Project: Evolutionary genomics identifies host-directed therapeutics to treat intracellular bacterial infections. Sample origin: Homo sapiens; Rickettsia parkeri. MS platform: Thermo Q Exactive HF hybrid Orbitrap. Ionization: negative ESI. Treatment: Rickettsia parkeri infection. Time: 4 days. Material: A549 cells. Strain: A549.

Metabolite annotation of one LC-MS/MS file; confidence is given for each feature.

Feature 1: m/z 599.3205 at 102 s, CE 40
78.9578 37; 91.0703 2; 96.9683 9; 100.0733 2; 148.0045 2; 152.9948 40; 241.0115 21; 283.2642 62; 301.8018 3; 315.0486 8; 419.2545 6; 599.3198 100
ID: Lipid: LPI 18:0 (C27H53O12P, [M-H]-).
Peak assignments: 152.9948 C3H6O5P- | 241.0115 C6H10O8P- | 283.2642 C18H35O2- | 315.0486 C9H16O10P- | 599.3198 C27H52O12P- precursor

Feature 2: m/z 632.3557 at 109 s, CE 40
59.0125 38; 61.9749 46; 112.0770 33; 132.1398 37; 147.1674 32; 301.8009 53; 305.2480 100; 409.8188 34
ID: Unknown.

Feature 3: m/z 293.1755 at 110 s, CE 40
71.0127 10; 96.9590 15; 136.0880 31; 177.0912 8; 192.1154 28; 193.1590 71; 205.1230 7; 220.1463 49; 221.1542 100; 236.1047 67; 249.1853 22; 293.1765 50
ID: Formula only (level 4): ion C17H25O4-; adduct uncertain.
Peak assignments: 177.0912 C11H13O2- (C6H12O2 lost) | 192.1154 C12H16O2-• | 193.1590 C13H21O- (C4H4O3 lost) | 205.1230 C13H17O2- (C4H8O2 lost) | 220.1463 C14H20O2-• | 221.1542 C14H21O2- (C3H4O2 lost) | 236.1047 C13H16O4-• | 249.1853 C16H25O2- (CO2 lost) | 293.1765 C17H25O4- precursor

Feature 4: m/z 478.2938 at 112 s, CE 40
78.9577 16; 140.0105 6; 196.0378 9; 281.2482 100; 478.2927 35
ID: lysophosphatidylethanolamine; LPE 18:1; C23H46NO7P; [M-H]-.
Peak assignments: 196.0378 C5H11NO5P- | 281.2482 C18H33O2- (C5H12NO5P lost) | 478.2927 C23H45NO7P- precursor

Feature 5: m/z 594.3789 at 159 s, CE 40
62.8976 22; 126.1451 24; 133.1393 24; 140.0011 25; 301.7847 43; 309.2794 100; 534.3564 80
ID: LPC 20:1, C28H56NO7P, [M+HCOO]-; lysophosphatidylcholine by its class-specific fragments. Double-bond position and branching are not determined.
Peak assignments: 309.2794 C20H37O2- | 534.3564 C27H53NO7P- (C2H4O2 lost)

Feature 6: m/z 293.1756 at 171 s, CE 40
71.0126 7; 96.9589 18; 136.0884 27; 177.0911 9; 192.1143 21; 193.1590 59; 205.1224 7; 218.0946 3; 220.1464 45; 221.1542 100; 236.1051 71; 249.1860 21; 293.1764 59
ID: The ion is best explained as C17H25O4-.
Peak assignments: 136.0884 C9H12O-• | 177.0911 C11H13O2- (C6H12O2 lost) | 192.1143 C12H16O2-• | 193.1590 C13H21O- (C4H4O3 lost) | 205.1224 C13H17O2- (C4H8O2 lost) | 220.1464 C14H20O2-• | 221.1542 C14H21O2- (C3H4O2 lost) | 236.1051 C13H16O4-• | 249.1860 C16H25O2- (CO2 lost) | 293.1764 C17H25O4- precursor

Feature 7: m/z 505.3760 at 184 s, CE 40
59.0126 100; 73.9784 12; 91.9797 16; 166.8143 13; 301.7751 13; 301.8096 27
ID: Unassigned.

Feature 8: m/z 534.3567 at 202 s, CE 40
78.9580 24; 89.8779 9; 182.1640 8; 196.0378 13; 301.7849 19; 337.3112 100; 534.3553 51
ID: lysophosphatidylethanolamine; LPE 22:1; C27H54NO7P; [M-H]-.
Peak assignments: 78.9580 O3P- | 196.0378 C5H11NO5P- | 337.3112 C22H41O2- (C5H12NO5P lost) | 534.3553 C27H53NO7P- precursor

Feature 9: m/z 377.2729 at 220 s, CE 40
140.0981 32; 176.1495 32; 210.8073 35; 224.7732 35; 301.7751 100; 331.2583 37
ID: Unknown.

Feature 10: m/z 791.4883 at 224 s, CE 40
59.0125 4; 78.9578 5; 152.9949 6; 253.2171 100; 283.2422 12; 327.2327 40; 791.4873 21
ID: Lipid: PG 16:1_22:6 (C44H73O10P, [M-H]-).
Peak assignments: 152.9949 C3H6O5P- | 253.2171 C16H29O2- | 283.2422 C21H31- | 327.2327 C22H31O2- | 791.4873 C44H72O10P- precursor

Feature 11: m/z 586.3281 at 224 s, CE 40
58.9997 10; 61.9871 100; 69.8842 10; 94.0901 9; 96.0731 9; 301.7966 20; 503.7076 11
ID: Not annotated.

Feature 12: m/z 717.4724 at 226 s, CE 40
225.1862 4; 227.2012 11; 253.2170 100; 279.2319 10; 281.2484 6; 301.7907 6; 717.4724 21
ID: Level 3: PG 16:1_16:1 | C38H71O10P | [M-H]-.
Peak assignments: 225.1862 C14H25O2- | 227.2012 C14H27O2- | 253.2170 C16H29O2- | 279.2319 C18H31O2- | 281.2484 C18H33O2- | 717.4724 C38H70O10P- precursor
